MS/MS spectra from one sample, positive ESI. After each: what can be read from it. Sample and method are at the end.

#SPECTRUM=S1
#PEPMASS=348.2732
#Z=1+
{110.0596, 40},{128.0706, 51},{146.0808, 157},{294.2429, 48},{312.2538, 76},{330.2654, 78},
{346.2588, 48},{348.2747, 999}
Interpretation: Ion C18H38NO5+, likely [M+H]+ of C18H37NO5; structure open. Elutes at 5.6 min.
Peak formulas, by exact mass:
  m/z 110.0596 C6H8NO+
  m/z 128.0706 C6H10NO2+
  m/z 146.0808 C6H12NO3+
  m/z 294.2429 C18H32NO2+
  m/z 312.2538 C18H34NO3+
  m/z 330.2654 C18H36NO4+
  m/z 348.2747 precursor

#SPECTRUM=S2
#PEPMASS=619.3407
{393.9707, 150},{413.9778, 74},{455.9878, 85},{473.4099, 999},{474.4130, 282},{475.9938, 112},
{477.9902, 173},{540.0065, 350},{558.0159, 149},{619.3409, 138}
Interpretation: Unknown. Elutes at 6.0 min.

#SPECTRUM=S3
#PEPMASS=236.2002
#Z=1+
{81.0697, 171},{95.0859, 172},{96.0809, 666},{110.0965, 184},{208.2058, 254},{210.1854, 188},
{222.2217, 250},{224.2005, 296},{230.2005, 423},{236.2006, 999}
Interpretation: Ion formula C15H26NO+; adduct and structure open. Another ion of the same compound would help confirm this. Elutes at 6.3 min.
Peak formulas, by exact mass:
  m/z 81.0697 C6H9+
  m/z 95.0859 C7H11+
  m/z 96.0809 C6H10N+
  m/z 110.0965 C7H12N+
  m/z 208.2058 C14H26N+
  m/z 210.1854 C13H24NO+
  m/z 236.2006 precursor

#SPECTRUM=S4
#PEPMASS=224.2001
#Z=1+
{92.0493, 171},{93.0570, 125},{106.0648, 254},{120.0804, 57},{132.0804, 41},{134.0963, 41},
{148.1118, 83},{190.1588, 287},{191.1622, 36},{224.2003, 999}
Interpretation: Ion C14H26NO+; neutral C14H25NO, RDBE 3; structure open. Elutes at 6.6 min.
Peak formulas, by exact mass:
  m/z 92.0493 C6H6N+
  m/z 106.0648 C7H8N+
  m/z 224.2003 precursor

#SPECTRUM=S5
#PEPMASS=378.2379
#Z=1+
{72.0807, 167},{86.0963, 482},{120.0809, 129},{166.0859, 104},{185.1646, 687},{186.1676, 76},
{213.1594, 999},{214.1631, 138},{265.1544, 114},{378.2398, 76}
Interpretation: Ion C20H32N3O4+, likely [M+H]+ of C20H31N3O4; structure open. Elutes at 5.3 min.
Structure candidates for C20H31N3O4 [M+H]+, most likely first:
  Ile-Val-Phe, CCC(C)C(N)C(=O)NC(C(=O)NC(Cc1ccccc1)C(=O)O)C(C)C 0.44
  Leu-Val-Phe, CC(C)CC(N)C(=O)NC(C(=O)NC(Cc1ccccc1)C(=O)O)C(C)C 0.04
  Val-Ile-Phe, CCC(C)C(NC(=O)C(N)C(C)C)C(=O)NC(Cc1ccccc1)C(=O)O 0.03
  none of these 0.49
Peak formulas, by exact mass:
  m/z 72.0807 C4H10N+
  m/z 86.0963 C5H12N+
  m/z 166.0859 C9H12NO2+
  m/z 185.1646 C10H21N2O+
  m/z 213.1594 C11H21N2O2+
  m/z 265.1544 C14H21N2O3+
  m/z 378.2398 precursor

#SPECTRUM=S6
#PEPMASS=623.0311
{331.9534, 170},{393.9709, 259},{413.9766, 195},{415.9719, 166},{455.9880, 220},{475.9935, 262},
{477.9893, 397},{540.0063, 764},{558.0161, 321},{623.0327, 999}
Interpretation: Unknown. Elutes at 6.2 min.

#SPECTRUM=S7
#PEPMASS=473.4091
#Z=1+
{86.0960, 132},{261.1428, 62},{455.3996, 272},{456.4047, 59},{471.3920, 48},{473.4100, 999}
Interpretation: Ion formula C30H53N2O2+; adduct and structure open. Elutes at 4.7 min.
Structure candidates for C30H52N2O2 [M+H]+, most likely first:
  CC1CN2CCCC3CCCCCCC4OC5C(CCCCCC(C1=O)C32)CCCN5CC4C 0.09
  CC1CC(O)(CCCCc2ccc(CCCCC3(O)CC(C)N(C)CC3C)cc2)C(C)CN1C 0.05
  lissodendoric acid B, NCCCCCCCCCCC12C=C3C=C(C(=O)O)C1CCN(CCCCCCCCCC3)C2 0.04
  none of these 0.82
Peak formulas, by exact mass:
  m/z 86.0960 C5H12N+
  m/z 455.3996 C30H51N2O+
  m/z 473.4100 precursor

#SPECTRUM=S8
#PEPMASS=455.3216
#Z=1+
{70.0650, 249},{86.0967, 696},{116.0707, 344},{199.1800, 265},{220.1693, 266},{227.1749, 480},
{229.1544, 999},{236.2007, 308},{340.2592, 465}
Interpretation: Ion C23H43N4O5+, likely [M+H]+ of C23H42N4O5; structure open. Elutes at 5.6 min.
Peak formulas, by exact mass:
  m/z 70.0650 C4H8N+
  m/z 86.0967 C5H12N+
  m/z 116.0707 C5H10NO2+
  m/z 199.1800 C11H23N2O+
  m/z 220.1693 C14H22NO+
  m/z 227.1749 C12H23N2O2+
  m/z 229.1544 C11H21N2O3+
  m/z 236.2007 C15H26NO+
  m/z 340.2592 C18H34N3O3+

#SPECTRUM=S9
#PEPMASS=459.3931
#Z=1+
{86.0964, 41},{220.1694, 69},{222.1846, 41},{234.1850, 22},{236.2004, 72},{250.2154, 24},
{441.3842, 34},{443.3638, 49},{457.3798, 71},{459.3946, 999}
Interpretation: Ion C29H51N2O2+, likely [M+H]+ of C29H50N2O2; structure open. Elutes at 5.5 min.
Peak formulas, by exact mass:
  m/z 86.0964 C5H12N+
  m/z 220.1694 C14H22NO+
  m/z 222.1846 C14H24NO+
  m/z 234.1850 C15H24NO+
  m/z 236.2004 C15H26NO+
  m/z 250.2154 C16H28NO+
  m/z 441.3842 C29H49N2O+
  m/z 443.3638 C28H47N2O2+
  m/z 459.3946 precursor

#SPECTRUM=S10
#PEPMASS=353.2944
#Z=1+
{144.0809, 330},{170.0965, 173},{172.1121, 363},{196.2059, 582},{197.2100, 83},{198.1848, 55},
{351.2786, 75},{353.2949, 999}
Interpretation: Ion formula C24H37N2+; adduct and structure open. Elutes at 6.2 min.
Peak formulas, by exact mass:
  m/z 170.0965 C12H12N+
  m/z 172.1121 C12H14N+
  m/z 196.2059 C13H26N+
  m/z 353.2949 precursor

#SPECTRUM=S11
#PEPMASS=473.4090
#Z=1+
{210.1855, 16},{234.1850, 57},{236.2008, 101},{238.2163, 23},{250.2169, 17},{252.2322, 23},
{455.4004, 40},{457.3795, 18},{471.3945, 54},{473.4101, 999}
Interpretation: Ion C30H53N2O2+, likely [M+H]+ of C30H52N2O2; structure open. Elutes at 5.7 min.
Structure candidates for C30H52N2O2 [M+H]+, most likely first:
  CC1CN2CCCC3CCCCCCC4OC5C(CCCCCC(C1=O)C32)CCCN5CC4C 0.27
  none of these 0.73
Peak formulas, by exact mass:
  m/z 210.1855 C13H24NO+
  m/z 234.1850 C15H24NO+
  m/z 236.2008 C15H26NO+
  m/z 238.2163 C15H28NO+
  m/z 250.2169 C16H28NO+
  m/z 252.2322 C16H30NO+
  m/z 455.4004 C30H51N2O+
  m/z 457.3795 C29H49N2O2+
  m/z 473.4101 precursor

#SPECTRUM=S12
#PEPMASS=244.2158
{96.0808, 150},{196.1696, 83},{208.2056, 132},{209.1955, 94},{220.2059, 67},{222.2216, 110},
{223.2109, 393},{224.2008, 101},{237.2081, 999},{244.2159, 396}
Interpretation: Not annotated. Elutes at 6.4 min.

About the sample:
Sample origin: Xestospongia (sponge)
Preparation in this study: Freeze-dried sponge tissue extracted in dichloromethane-methanol 1:1, resuspended in methanol; C18 reversed-phase UPLC, Bruker ImpactII Qq-TOF, positive ESI, data-dependent MS/MS.
Sample metadata: material: frozen sponge tissue; setting: Solomon Islands; method: C18 reversed phase, positive ESI, Bruker ImpactII Qq-TOF; extract: dichloromethane-methanol (1:1)
Project: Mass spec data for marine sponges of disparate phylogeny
